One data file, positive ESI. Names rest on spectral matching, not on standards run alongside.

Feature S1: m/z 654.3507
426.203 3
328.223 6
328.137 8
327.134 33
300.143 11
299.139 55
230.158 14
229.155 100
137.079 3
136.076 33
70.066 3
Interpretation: The ion is C34H48N5O8+. Estimated probability 0.98. Elutes at 3.6 min.
Peak assignments: 136.076 C8H10NO+; 229.155 C11H21N2O3+; 299.139 C17H19N2O3+; 327.134 C18H19N2O4+; 328.223 C16H30N3O4+

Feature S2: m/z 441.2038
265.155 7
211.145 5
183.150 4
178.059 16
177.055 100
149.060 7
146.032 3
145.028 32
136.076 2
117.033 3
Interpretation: Formula C24H28N2O6, ion [M+H]+. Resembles Diferuloyl putrescine (C(CCCNC(=O)C=Cc1ccc(O)c(OC)c1)NC(=O)C=Cc1ccc(O)c(OC)c1) but not peak for peak; possibly an isomer. Elutes at 4.1 min.
Peak assignments: 117.033 C8H5O+; 145.028 C9H5O2+; 149.060 C9H9O2+; 177.055 C10H9O3+; 265.155 C14H21N2O3+

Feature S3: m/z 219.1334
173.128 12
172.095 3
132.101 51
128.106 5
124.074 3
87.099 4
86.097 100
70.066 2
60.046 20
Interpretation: The ion is C9H19N2O4+. Likely class: Carboxylic acids and derivatives. Estimated probability 1.00. Elutes at 0.6 min.
Peak assignments: 86.097 C5H12N+; 128.106 C7H14NO+; 132.101 C6H14NO2+; 173.128 C8H17N2O2+

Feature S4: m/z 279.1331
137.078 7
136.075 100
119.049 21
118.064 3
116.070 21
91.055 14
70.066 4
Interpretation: Level 2: tyrosyl-proline | C14H18N2O4 | [M+H]+ | NC(Cc1ccc(O)cc1)C(=O)N1CCCC1C(=O)O. Elutes at 0.7 min.
Peak assignments: 70.066 C4H8N+ pyrrolinium (proline/pyrrolidine immonium); 91.055 C7H7+ benzyl/tropylium; 116.070 C5H10NO2+ from *N1CCCC1C(=O)O; 118.064 C8H8N+; 119.049 C8H7O+; 136.075 C8H10NO+ tyrosine immonium

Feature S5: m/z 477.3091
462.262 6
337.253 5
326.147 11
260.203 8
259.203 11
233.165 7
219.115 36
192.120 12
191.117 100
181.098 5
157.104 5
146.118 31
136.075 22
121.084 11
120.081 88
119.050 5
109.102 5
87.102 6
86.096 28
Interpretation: C25H41N4O5+; most likely C25H40N4O5 as [M+H]+. No structure assigned. Estimated probability 0.97. Elutes at 4.4 min.
Structure candidates for C25H40N4O5 [M+H]+, most likely first: COC(=O)C(CC(C)C)NC(=O)C(CC(C)C)NC(=O)C(Cc1ccccc1)NC(=O)C(C)N (in silico) 0.20; none of these 0.80
Peak assignments: 86.096 C5H12N+; 119.050 C8H7O+; 136.075 C6H8N4+•; 146.118 C7H16NO2+; 181.098 C9H13N2O2+; 191.117 C11H15N2O+; 233.165 C14H21N2O+; 259.203 C13H27N2O3+

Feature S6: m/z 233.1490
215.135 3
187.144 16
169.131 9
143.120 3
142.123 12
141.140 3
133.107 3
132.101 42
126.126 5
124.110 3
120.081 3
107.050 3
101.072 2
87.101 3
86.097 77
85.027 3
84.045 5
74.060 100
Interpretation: Tentative: Threonylleucine (C10H20N2O4, [M+H]+), C(C(C)C)C(NC(=O)C(N)C(C)O)C(=O)O, or a close isomer. The spectrum does not separate it from Thr-Ile (CCC(C)C(NC(=O)C(N)C(C)O)C(=O)O). Elutes at 0.7 min.
Peak assignments: 74.060 C3H8NO+; 84.045 C4H6NO+; 86.097 C5H12N+; 101.072 C4H9N2O+; 132.101 C6H14NO2+; 142.123 C8H16NO+; 187.144 C9H19N2O2+

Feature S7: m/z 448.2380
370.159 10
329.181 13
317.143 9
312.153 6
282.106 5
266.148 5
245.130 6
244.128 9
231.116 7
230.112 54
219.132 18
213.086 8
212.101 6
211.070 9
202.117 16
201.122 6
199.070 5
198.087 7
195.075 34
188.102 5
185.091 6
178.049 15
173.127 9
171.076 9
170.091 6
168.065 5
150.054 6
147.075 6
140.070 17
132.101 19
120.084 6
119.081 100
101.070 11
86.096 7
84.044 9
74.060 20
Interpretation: C18H34N5O8+; most likely C18H33N5O8 as [M+H]+. No structure assigned. Estimated probability 0.99. Elutes at 1.0 min.
Structure candidates for C18H33N5O8 [M+H]+, most likely first: CC(C)CC(NC(=O)C(CO)NC(=O)C(CCC(N)=O)NC(=O)C(N)C(C)O)C(=O)O (in silico) 0.15; CCC(C)C(NC(=O)C(CO)NC(=O)C(CCC(N)=O)NC(=O)C(N)C(C)O)C(=O)O (in silico) 0.05; none of these 0.80
Peak assignments: 74.060 C3H8NO+; 84.044 C4H6NO+; 86.096 C5H12N+; 101.070 C4H9N2O+; 119.081 C4H11N2O2+; 140.070 C5H8N4O+•; 168.065 C8H10NO3+; 171.076 C7H11N2O3+; 178.049 C7H6N4O2+•; 185.091 C8H13N2O3+; 195.075 C7H9N5O2+•; 198.087 C8H12N3O3+; 329.181 C14H25N4O5+; 370.159 C16H24N3O7+

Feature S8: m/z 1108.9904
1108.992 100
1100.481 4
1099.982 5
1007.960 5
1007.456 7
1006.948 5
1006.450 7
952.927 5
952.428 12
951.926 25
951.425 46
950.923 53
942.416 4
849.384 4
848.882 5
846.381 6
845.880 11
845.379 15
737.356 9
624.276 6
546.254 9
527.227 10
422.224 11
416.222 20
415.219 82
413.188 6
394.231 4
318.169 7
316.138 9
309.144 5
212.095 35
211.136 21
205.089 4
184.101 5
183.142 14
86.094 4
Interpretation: Not annotated. Elutes at 3.9 min.

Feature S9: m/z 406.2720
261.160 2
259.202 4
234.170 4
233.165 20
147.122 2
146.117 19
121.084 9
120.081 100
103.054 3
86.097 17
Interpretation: C22H36N3O4+; most likely C22H35N3O4 as [M+H]+. No structure assigned. Estimated probability 0.97. Elutes at 4.4 min.
Peak assignments: 86.097 C5H12N+; 146.117 C7H16NO2+; 233.165 C14H21N2O+; 259.202 C13H27N2O3+

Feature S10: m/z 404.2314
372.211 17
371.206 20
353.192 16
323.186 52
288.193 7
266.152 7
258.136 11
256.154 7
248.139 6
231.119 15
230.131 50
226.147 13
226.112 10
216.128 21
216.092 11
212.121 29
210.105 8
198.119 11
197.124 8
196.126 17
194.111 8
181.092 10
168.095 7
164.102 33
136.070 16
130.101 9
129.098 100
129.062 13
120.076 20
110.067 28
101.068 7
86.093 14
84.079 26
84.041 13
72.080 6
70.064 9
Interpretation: No confident match or formula. Elutes at 2.7 min.

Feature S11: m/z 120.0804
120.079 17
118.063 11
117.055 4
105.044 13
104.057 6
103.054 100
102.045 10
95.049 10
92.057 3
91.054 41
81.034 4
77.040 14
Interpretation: The ion is C8H10N+. May be an in-source fragment. Estimated probability 1.00. Elutes at 0.5 min.
Peak assignments: 77.040 C6H5+; 91.054 C7H7+; 103.054 C8H7+

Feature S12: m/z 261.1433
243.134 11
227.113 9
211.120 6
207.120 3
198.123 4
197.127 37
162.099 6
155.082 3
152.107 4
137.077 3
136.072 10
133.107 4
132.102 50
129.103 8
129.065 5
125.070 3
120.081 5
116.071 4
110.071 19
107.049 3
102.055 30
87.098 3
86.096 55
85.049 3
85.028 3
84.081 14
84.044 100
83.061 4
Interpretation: C11H21N2O5+; most likely C11H20N2O5 as [M+H]+. No structure assigned. Likely class: Carboxylic acids and derivatives. Estimated probability 0.98. Elutes at 0.7 min.
Structure candidates for C11H20N2O5 [M+H]+, most likely first: Glu-Leu, CC(C)CC(NC(=O)C(N)CCC(=O)O)C(=O)O 0.50; glutamylisoleucine, CCC(C)C(NC(=O)C(N)CCC(=O)O)C(=O)O 0.04; none of these 0.46
Peak assignments: 84.044 C4H6NO+; 84.081 C5H10N+; 86.096 C5H12N+; 102.055 C4H8NO2+; 116.071 C5H10NO2+; 132.102 C6H14NO2+; 152.107 C9H14NO+; 197.127 C10H17N2O2+; 243.134 C11H19N2O4+

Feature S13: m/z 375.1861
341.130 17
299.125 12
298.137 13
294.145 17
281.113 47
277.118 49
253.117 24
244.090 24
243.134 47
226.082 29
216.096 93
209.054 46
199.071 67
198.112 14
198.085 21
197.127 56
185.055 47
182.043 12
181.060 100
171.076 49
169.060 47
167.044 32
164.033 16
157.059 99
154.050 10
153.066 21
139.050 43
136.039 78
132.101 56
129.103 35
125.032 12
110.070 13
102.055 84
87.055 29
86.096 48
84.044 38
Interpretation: C15H27N4O7+; most likely C15H26N4O7 as [M+H]+. No structure assigned. Estimated probability 0.97. Elutes at 0.9 min.
Structure candidates for C15H26N4O7 [M+H]+, most likely first: Asn-Glu-Leu, CC(C)CC(NC(=O)C(CCC(=O)O)NC(=O)C(N)CC(N)=O)C(=O)O 0.13; Asn-Glu-Ile, CCC(C)C(NC(=O)C(CCC(=O)O)NC(=O)C(N)CC(N)=O)C(=O)O 0.09; none of these 0.78
Peak assignments: 84.044 C4H6NO+; 86.096 C5H12N+; 87.055 C3H7N2O+; 102.055 C4H8NO2+; 110.070 C5H8N3+; 132.101 C6H14NO2+; 136.039 C7H6NO2+; 139.050 C6H7N2O2+; 153.066 C7H9N2O2+; 154.050 C7H8NO3+; 164.033 C6H4N4O2+•; 171.076 C7H11N2O3+; 181.060 C8H9N2O3+; 185.055 C7H9N2O4+; 198.112 C10H16NO3+; 199.071 C8H11N2O4+; 226.082 C9H12N3O4+; 243.134 C11H19N2O4+; 253.117 C12H17N2O4+; 277.118 C14H17N2O4+; 281.113 C13H17N2O5+; 294.145 C14H20N3O4+; 299.125 C13H19N2O6+

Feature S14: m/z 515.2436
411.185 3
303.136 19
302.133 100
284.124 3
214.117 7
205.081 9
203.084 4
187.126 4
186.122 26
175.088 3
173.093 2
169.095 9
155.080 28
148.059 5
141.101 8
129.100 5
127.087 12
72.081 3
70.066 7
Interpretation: C21H35N6O9+; most likely C21H34N6O9 as [M+H]+. No structure assigned. Likely class: Carboxylic acids and derivatives. Estimated probability 0.98. Elutes at 0.8 min.
Structure candidates for C21H34N6O9 [M+H]+, most likely first: CC(C)C(NC(=O)C(N)CC(N)=O)C(=O)N1CCCC1C(=O)NCC(=O)NC(CCC(=O)O)C(=O)O (in silico) 0.21; none of these 0.79
Peak assignments: 70.066 C4H8N+; 127.087 C6H11N2O+; 141.101 C7H13N2O+; 155.080 C5H9N5O+•

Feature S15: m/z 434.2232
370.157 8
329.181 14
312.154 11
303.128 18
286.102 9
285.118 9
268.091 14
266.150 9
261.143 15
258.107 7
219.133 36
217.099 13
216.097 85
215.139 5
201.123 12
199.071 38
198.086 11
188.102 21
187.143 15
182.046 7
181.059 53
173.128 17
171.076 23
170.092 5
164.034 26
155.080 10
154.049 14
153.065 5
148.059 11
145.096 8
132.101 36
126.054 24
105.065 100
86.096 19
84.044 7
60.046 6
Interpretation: C17H32N5O8+; most likely C17H31N5O8 as [M+H]+. No structure assigned. Likely class: Polypeptides. Estimated probability 0.98. Elutes at 0.8 min.
Structure candidates for C17H31N5O8 [M+H]+, most likely first: CC(C)CC(NC(=O)C(CO)NC(=O)C(CCC(N)=O)NC(=O)C(N)CO)C(=O)O (in silico) 0.15; none of these 0.85
Peak assignments: 84.044 C4H6NO+; 86.096 C5H12N+; 105.065 C3H9N2O2+; 126.054 C4H6N4O+•; 132.101 C6H14NO2+; 145.096 C6H13N2O2+; 153.065 C7H9N2O2+; 154.049 C7H8NO3+; 164.034 C8H6NO3+; 170.092 C7H12N3O2+; 171.076 C7H11N2O3+; 181.059 C6H7N5O2+•; 187.143 C9H19N2O2+; 199.071 C8H11N2O4+; 201.123 C9H17N2O3+; 215.139 C10H19N2O3+; 216.097 C8H14N3O4+; 266.150 C13H20N3O3+; 285.118 C11H17N4O5+; 286.102 C11H16N3O6+; 303.128 C11H19N4O6+; 312.154 C14H22N3O5+; 329.181 C14H25N4O5+

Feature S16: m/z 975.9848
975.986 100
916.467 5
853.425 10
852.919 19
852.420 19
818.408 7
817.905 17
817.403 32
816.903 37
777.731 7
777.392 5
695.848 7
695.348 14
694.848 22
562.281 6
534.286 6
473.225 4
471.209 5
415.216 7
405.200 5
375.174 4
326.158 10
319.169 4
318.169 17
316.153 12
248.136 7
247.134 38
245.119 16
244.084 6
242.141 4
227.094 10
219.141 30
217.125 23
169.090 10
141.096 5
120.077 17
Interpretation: Not annotated. Elutes at 4.0 min.

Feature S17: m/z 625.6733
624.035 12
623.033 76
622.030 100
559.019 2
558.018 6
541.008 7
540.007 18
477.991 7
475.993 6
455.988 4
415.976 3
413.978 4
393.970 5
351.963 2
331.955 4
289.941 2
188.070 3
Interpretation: Not annotated. Elutes at 4.6 min.

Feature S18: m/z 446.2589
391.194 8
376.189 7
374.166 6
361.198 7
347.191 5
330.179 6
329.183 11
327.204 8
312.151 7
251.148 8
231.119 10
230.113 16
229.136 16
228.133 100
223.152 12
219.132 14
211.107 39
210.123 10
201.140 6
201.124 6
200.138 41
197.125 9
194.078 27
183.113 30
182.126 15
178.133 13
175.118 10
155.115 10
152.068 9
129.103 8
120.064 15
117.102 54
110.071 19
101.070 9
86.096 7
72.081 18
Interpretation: C19H36N5O7+; most likely C19H35N5O7 as [M+H]+. No structure assigned. Estimated probability 0.94. Elutes at 0.9 min.
Structure candidates for C19H35N5O7 [M+H]+, most likely first: CC(C)C(N)C(=O)NC(CCC(N)=O)C(=O)NC(C(=O)NC(C(=O)O)C(C)O)C(C)C (in silico) 0.16; none of these 0.84
Peak assignments: 72.081 C4H10N+; 86.096 C5H12N+; 101.070 C4H9N2O+; 110.071 C5H8N3+; 117.102 C5H13N2O+; 175.118 C6H15N4O2+; 183.113 C9H15N2O2+; 197.125 C5H17N4O4+; 200.138 C9H18N3O2+; 201.124 C9H17N2O3+; 210.123 C10H16N3O2+; 228.133 C10H18N3O3+; 230.113 C9H16N3O4+; 251.148 C11H23O6+; 312.151 C9H22N5O7+; 329.183 C14H25N4O5+; 347.191 C14H27N4O6+; 361.198 C16H29N2O7+; 374.166 C14H24N5O7+

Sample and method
Sample origin: Mus musculus
Acquired on: impact
Method: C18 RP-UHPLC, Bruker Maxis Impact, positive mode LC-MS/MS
